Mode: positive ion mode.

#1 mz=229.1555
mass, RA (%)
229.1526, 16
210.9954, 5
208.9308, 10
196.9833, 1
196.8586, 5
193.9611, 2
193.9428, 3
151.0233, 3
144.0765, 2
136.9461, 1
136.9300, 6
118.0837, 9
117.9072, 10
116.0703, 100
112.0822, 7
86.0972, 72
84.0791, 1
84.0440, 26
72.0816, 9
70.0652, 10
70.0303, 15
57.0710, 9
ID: Ion C11H21N2O3+, likely [M+H]+ of C11H20N2O3; structure open. RT 5.5 min.
Chance of each structure for C11H20N2O3 [M+H]+: H-Ile-Pro-OH, CCC(C)C(N)C(=O)N1CCCC1C(=O)O: 0.13 | Leucylproline, CC(C)CC(N)C(=O)N1CCCC1C(=O)O: 0.06 | something else: 0.81
Peaks: 57.0710 C4H9+ (C7H12N2O3 lost) | 70.0652 C4H8N+ (C7H13NO3 lost) | 72.0816 C4H10N+ (C7H11NO3 lost) | 84.0440 C4H6NO+ (C7H15NO2 lost) | 86.0972 C5H12N+ (C6H9NO3 lost) | 116.0703 C5H10NO2+ (C6H11NO lost) | 229.1526 precursor

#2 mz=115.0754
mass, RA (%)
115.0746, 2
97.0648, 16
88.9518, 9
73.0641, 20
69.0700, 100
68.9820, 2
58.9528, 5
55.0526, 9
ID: Ion C6H11O2+, likely [M+H]+ of C6H10O2; structure open. RT 6.1 min.
Chance of each structure for C6H10O2 [M+H]+: Caprolactone, O=C1CCCCCO1: 0.38 | 5-Hexanolide, CC1CCCC(=O)O1: 0.07 | Gamma-Caprolactone, CCC1CCC(=O)O1: 0.05 | something else: 0.50
Peaks: 69.0700 C5H9+ (CH2O2 lost) | 73.0641 C4H9O+ (C2H2O lost) | 97.0648 C6H9O+ (H2O lost) | 115.0746 precursor

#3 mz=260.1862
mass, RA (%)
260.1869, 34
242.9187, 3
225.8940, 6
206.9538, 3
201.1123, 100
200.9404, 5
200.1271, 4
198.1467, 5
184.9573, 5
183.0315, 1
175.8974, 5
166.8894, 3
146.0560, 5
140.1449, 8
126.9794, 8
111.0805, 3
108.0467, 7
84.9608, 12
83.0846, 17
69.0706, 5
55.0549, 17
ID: Ion formula C13H26NO4+; adduct and structure open. RT 6.1 min.
Peaks: 55.0549 C4H7+ | 69.0706 C5H9+ (C8H17NO4 lost) | 201.1123 C10H17O4+ (C3H9N lost) | 260.1869 precursor

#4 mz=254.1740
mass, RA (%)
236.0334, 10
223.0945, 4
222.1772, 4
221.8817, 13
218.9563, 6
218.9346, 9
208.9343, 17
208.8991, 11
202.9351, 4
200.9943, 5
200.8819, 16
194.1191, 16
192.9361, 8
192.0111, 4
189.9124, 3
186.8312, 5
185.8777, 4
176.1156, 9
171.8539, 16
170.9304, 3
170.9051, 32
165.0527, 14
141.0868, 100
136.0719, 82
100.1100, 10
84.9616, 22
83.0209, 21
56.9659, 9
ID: Unassigned. RT 6.3 min.

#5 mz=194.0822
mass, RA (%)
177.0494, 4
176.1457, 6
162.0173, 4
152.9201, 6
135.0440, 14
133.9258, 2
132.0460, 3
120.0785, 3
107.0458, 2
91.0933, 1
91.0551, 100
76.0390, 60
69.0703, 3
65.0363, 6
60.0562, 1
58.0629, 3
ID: C10H11NO3, seen as [M+H]+; assigned to Phenylacetylglycine, O=C(O)CNC(=O)Cc1ccccc1. RT 7.1 min.
Chance of each structure for C10H11NO3 [M+H]+: Phenylacetylglycine, O=C(O)CNC(=O)Cc1ccccc1: 0.91 | something else: 0.09
Peaks: 76.0390 C2H6NO2+ (C8H6O lost) | 91.0551 C7H7+ benzyl/tropylium | 135.0440 C8H7O2+ (C2H5NO lost)

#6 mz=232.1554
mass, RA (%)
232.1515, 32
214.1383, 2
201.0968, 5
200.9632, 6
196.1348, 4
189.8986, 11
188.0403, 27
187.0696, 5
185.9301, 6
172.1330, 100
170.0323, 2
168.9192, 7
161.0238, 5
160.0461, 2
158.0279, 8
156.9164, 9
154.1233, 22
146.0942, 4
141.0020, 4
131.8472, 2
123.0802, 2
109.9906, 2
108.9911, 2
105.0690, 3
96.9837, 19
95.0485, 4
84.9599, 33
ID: Ion formula C11H22NO4+; adduct and structure open. RT 7.2 min.
Peaks: 154.1233 C9H16NO+ (C2H6O3 lost) | 172.1330 C9H18NO2+ (C2H4O2 lost)

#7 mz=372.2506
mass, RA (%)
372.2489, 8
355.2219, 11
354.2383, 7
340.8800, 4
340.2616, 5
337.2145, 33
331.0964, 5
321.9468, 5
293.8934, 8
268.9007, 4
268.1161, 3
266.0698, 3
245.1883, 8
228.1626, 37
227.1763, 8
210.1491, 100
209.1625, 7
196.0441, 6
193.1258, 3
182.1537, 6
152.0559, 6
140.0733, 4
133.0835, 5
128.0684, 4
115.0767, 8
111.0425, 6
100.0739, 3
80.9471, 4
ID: Ion C18H34N3O5+, likely [M+H]+ of C18H33N3O5; structure open. RT 8.1 min.
Peaks: 152.0559 C4H10NO5+ | 182.1537 C11H20NO+ (C7H14N2O4 lost) | 210.1491 C12H20NO2+ (C6H14N2O3 lost) | 227.1763 C12H23N2O2+ (C6H11NO3 lost) | 228.1626 C15H20N2+• | 337.2145 C18H29N2O4+ (H2O + NH3 lost) | 354.2383 C18H32N3O4+ (H2O lost) | 355.2219 C18H31N2O5+ (NH3 lost) | 372.2489 precursor

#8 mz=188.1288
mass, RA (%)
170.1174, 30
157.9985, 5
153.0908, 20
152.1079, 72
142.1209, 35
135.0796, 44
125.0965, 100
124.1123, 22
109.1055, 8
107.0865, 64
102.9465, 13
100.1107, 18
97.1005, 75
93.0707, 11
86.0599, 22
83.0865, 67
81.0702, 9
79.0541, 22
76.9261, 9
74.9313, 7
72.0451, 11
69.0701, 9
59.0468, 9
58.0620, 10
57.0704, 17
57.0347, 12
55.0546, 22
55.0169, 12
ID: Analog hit: Azelaic acid | O=C(O)CCCCCCCC(=O)O | [M+H]+ | delta -0.9840 | +HN -O. (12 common, 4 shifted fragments) That gives C9H17NO3 ([M+H]+). Treat the relationship as a lead only. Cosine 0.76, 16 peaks. RT 8.5 min.
Peaks: 55.0546 C4H7+ (C5H11NO3 lost) | 69.0701 C5H9+ (C4H9NO3 lost) | 72.0451 C3H6NO+ (C6H12O2 lost) | 79.0541 C6H7+ (C3H11NO3 lost) | 81.0702 C6H9+ (C3H9NO3 lost) | 83.0865 C6H11+ (C3H7NO3 lost) | 86.0599 C4H8NO+ (C5H10O2 lost) | 93.0707 C7H9+ (C2H9NO3 lost) | 97.1005 C7H13+ (C2H5NO3 lost) | 107.0865 C8H11+ (CH7NO3 lost) | 124.1123 C8H14N+ (CH2O2 + H2O lost) | 125.0965 C8H13O+ (CH5NO2 lost) | 152.1079 C9H14NO+ (2 H2O lost) | 153.0908 C9H13O2+ (H2O + NH3 lost) | 170.1174 C9H16NO2+ (H2O lost)

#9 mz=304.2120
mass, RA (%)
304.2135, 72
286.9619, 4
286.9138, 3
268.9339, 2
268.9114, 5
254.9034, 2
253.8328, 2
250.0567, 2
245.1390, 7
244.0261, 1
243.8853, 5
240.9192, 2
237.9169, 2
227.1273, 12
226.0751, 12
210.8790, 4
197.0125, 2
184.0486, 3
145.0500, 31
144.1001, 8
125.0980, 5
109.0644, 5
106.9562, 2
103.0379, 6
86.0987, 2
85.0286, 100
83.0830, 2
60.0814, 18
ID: acylcarnitine; CAR 8:0;O; C15H29NO5; [M+H]+. The places of the oxygens and of any double bond are not determined. RT 8.5 min.
Peaks: 60.0814 C3H10N+ | 85.0286 C4H5O2+ | 109.0644 C7H9O+ (C8H21NO4 lost) | 145.0500 C6H9O4+ (C9H21NO lost) | 227.1273 C12H19O4+ (C3H11NO lost) | 245.1390 C12H21O5+ (C3H9N lost) | 304.2135 precursor

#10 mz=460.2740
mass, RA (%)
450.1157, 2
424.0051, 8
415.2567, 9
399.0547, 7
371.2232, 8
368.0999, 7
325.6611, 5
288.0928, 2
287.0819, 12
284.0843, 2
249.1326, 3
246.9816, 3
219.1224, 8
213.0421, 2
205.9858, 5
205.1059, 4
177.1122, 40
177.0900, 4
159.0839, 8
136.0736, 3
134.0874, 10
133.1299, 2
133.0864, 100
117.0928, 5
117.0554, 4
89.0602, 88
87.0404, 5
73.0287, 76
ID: Ion C19H42NO11+, likely [M+NH4]+ of C19H38O11; structure open. RT 8.7 min.
Chance of each structure for C19H38O11 [M+NH4]+: O=COCCOCCOCCOCCOCCOCCOCCOCCOCCO (in silico): 0.21 | something else: 0.79
Peaks: 73.0287 C3H5O2+ | 89.0602 C4H9O2+ | 117.0554 C5H9O3+ | 133.0864 C6H13O3+ | 177.1122 C8H17O4+ | 219.1224 C10H19O5+ | 415.2567 C18H39O10+ (CH3NO lost)

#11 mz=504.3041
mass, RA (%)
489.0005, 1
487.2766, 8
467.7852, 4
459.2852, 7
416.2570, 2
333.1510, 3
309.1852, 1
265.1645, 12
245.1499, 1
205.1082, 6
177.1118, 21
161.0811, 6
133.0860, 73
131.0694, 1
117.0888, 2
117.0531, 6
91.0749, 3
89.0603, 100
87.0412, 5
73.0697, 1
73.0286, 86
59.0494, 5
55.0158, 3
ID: Ion C21H46NO12+, likely [M+NH4]+ of C21H42O12; structure open. RT 9.1 min.
Peaks: 59.0494 C3H7O+ | 73.0286 C3H5O2+ | 89.0603 C4H9O2+ | 133.0860 C6H13O3+ | 161.0811 C7H13O4+ | 177.1118 C8H17O4+ | 205.1082 C9H17O5+ | 265.1645 C12H25O6+ | 487.2766 C21H43O12+ (NH3 lost)

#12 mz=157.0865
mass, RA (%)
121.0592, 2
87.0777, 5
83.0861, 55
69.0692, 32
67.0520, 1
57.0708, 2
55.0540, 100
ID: Ion formula C8H13O3+; adduct and structure open. RT 9.1 min.
Peaks: 55.0540 C4H7+ (C4H6O3 lost) | 69.0692 C5H9+ (C3H4O3 lost) | 83.0861 C6H11+ (C2H2O3 lost)

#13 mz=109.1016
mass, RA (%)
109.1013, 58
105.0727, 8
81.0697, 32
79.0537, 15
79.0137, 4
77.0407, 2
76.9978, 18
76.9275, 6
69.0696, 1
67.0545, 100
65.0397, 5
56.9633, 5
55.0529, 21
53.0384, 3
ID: Ion formula C8H13+; adduct and structure open. RT 9.4 min.
Peaks: 67.0545 C5H7+ (C3H6 lost) | 79.0537 C6H7+ (C2H6 lost) | 81.0697 C6H9+ (C2H4 lost) | 109.1013 precursor

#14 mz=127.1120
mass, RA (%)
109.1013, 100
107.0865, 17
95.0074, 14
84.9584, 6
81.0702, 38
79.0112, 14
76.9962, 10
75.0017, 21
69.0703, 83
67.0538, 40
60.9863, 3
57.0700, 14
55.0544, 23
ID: Ion C8H15O+, likely [M+H]+ of C8H14O; structure open. Class: Organooxygen compounds. RT 9.5 min.
Chance of each structure for C8H14O [M+H]+: sulcatone, CC(=O)CCC=C(C)C: 0.22 | 5-Octen-2-one, CCC=CCCC(C)=O: 0.07 | 3,3-dimethylcyclohexan-1-one, CC1(C)CCCC(=O)C1: 0.04 | 5-Methyl-5-hepten-2-one, CC=C(C)CCC(C)=O: 0.03 | something else: 0.64
Peaks: 55.0544 C4H7+ (C4H8O lost) | 57.0700 C4H9+ (C4H6O lost) | 67.0538 C5H7+ (C3H8O lost) | 69.0703 C5H9+ (C3H6O lost) | 81.0702 C6H9+ (C2H6O lost) | 109.1013 C8H13+ (H2O lost)

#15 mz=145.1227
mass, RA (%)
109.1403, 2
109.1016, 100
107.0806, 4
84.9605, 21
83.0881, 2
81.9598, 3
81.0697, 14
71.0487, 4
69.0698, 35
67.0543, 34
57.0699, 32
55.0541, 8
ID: Ion C8H17O2+, likely [M+H]+ of C8H16O2; structure open. RT 9.5 min.
Peaks: 55.0541 C4H7+ (C4H10O2 lost) | 57.0699 C4H9+ (C4H8O2 lost) | 67.0543 C5H7+ (C3H10O2 lost) | 69.0698 C5H9+ (C3H8O2 lost) | 71.0487 C4H7O+ (C4H10O lost) | 81.0697 C6H9+ (C2H8O2 lost) | 109.1016 C8H13+ (2 H2O lost)

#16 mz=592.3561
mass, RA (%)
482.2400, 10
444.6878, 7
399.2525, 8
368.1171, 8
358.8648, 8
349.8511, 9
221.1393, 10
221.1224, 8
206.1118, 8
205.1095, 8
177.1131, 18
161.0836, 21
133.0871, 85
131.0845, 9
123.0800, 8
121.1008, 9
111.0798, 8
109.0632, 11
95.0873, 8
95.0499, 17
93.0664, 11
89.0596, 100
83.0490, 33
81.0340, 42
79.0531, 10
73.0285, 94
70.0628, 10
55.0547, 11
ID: Ion formula C25H54NO14+; adduct and structure open. This ion alone may not settle the call. RT 9.7 min.
Peaks: 55.0547 C4H7+ | 73.0285 C3H5O2+ | 81.0340 C5H5O+ | 83.0490 C5H7O+ | 89.0596 C4H9O2+ | 95.0499 C6H7O+ | 111.0798 C7H11O+ | 121.1008 C9H13+ | 123.0800 C8H11O+ | 133.0871 C6H13O3+ | 161.0836 C10H11NO+• | 177.1131 C8H17O4+ | 221.1393 C10H21O5+

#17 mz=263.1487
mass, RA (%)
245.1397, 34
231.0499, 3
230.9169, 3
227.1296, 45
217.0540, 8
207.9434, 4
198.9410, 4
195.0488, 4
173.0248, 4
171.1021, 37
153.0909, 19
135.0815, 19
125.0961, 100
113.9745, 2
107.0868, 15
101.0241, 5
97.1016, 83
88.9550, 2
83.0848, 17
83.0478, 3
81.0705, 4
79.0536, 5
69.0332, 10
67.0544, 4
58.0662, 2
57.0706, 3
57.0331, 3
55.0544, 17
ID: Level 3: C12H22O6 | [M+H]+ | MG 9:1;O2 or isomer. Only the carbons, unsaturation and extra oxygens of the chain are known. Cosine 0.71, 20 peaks. RT 10.0 min.
Peaks: 55.0544 C4H7+ | 57.0331 C3H5O+ | 57.0706 C4H9+ | 67.0544 C5H7+ (C7H16O6 lost) | 69.0332 C4H5O+ (C8H18O5 lost) | 79.0536 C6H7+ (C6H16O6 lost) | 81.0705 C6H9+ (C6H14O6 lost) | 83.0848 C6H11+ (C6H12O6 lost) | 97.1016 C7H13+ (C5H10O6 lost) | 125.0961 C8H13O+ (C4H10O5 lost) | 135.0815 C9H11O+ (C3H12O5 lost) | 153.0909 C9H13O2+ (C3H10O4 lost) | 171.1021 C9H15O3+ (C3H8O3 lost) | 227.1296 C12H19O4+ (2 H2O lost) | 245.1397 C12H21O5+ (H2O lost)

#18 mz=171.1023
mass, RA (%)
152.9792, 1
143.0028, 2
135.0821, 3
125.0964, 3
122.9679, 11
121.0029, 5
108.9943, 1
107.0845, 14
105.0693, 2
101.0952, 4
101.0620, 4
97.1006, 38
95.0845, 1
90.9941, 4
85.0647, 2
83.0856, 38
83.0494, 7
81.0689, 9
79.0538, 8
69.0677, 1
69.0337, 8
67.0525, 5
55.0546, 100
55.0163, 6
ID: Ion formula C9H15O3+; adduct and structure open. RT 10.5 min.
Peaks: 55.0546 C4H7+ (C5H8O3 lost) | 69.0337 C4H5O+ (C5H10O2 lost) | 79.0538 C6H7+ (C3H8O3 lost) | 83.0494 C5H7O+ (C4H8O2 lost) | 83.0856 C6H11+ (C3H4O3 lost) | 97.1006 C7H13+ (C2H2O3 lost)

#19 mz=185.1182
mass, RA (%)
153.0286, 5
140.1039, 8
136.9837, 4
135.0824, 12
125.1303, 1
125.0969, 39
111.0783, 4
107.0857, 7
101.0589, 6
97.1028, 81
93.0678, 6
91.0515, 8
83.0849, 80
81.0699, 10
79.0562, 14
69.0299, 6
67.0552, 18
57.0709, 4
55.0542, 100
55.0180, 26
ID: Ion formula C10H17O3+; adduct and structure open. RT 10.6 min.
Peaks: 55.0180 C3H3O+ (C7H14O2 lost) | 55.0542 C4H7+ (C6H10O3 lost) | 57.0709 C4H9+ (C6H8O3 lost) | 67.0552 C5H7+ (C5H10O3 lost) | 81.0699 C6H9+ (C4H8O3 lost) | 83.0849 C6H11+ (C4H6O3 lost) | 107.0857 C8H11+ (C2H6O3 lost) | 125.0969 C8H13O+ (C2H4O2 lost)

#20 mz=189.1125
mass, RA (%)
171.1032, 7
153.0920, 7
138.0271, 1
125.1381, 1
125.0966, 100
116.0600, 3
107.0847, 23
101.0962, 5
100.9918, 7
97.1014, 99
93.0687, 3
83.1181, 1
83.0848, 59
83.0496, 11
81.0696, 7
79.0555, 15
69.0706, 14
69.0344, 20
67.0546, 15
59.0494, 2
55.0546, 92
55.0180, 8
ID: Putatively Azelaic acid (C9H16O4, [M+H]+): O=C(O)CCCCCCCC(=O)O Shorthand FA 9:1;O2. Isomers are not excluded. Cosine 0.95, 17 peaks. RT 10.6 min.
Peaks: 55.0180 C3H3O+ (C6H14O3 lost) | 55.0546 C4H7+ (C5H10O4 lost) | 59.0494 C3H7O+ (C6H10O3 lost) | 67.0546 C5H7+ (C4H10O4 lost) | 69.0344 C4H5O+ (C5H12O3 lost) | 69.0706 C5H9+ (C4H8O4 lost) | 81.0696 C6H9+ (C3H8O4 lost) | 83.0496 C5H7O+ (C4H10O3 lost) | 83.0848 C6H11+ (C3H6O4 lost) | 97.1014 C7H13+ (C2H4O4 lost) | 101.0962 C6H13O+ (C3H4O3 lost) | 125.0966 C8H13O+ (CH2O2 + H2O lost) | 153.0920 C9H13O2+ (2 H2O lost)

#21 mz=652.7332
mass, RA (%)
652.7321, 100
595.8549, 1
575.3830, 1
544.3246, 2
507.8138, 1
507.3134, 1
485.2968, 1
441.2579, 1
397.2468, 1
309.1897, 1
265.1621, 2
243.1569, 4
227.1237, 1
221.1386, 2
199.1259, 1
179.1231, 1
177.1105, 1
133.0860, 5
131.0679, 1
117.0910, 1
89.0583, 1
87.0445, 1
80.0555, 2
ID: Not annotated. RT 12.9 min.

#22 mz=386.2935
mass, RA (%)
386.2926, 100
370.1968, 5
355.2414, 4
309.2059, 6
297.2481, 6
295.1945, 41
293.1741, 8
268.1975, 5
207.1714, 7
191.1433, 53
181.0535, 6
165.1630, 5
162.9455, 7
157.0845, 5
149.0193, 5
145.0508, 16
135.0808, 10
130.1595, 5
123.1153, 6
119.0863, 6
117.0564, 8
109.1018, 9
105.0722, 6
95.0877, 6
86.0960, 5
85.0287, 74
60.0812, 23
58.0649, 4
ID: Fragments are those of a acylcarnitine. Mass fits CAR 14:1;O, C21H39NO5, as [M+H]+. RT 14.1 min.
Peaks: 58.0649 C3H8N+ | 60.0812 C3H10N+ | 85.0287 C4H5O2+ | 86.0960 C5H12N+ | 109.1018 C8H13+ | 119.0863 C9H11+ | 130.1595 C8H20N+ | 135.0808 C9H11O+ | 145.0508 C6H9O4+ | 191.1433 C13H19O+ (C8H21NO4 lost) | 309.2059 C18H29O4+ (C3H11NO lost) | 386.2926 precursor

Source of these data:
Organism: Mus musculus
Mass spectrometer: 6545 Q-TOF LC/MS
Sample: material: bronchoalveolar lavage fluid; extract: chloroform-methanol-water (1:3:1); latitude and longitude as deposited: 40.00 N, 83.02 W; treatment: sham (no EV treatment); health: ARDS model
Data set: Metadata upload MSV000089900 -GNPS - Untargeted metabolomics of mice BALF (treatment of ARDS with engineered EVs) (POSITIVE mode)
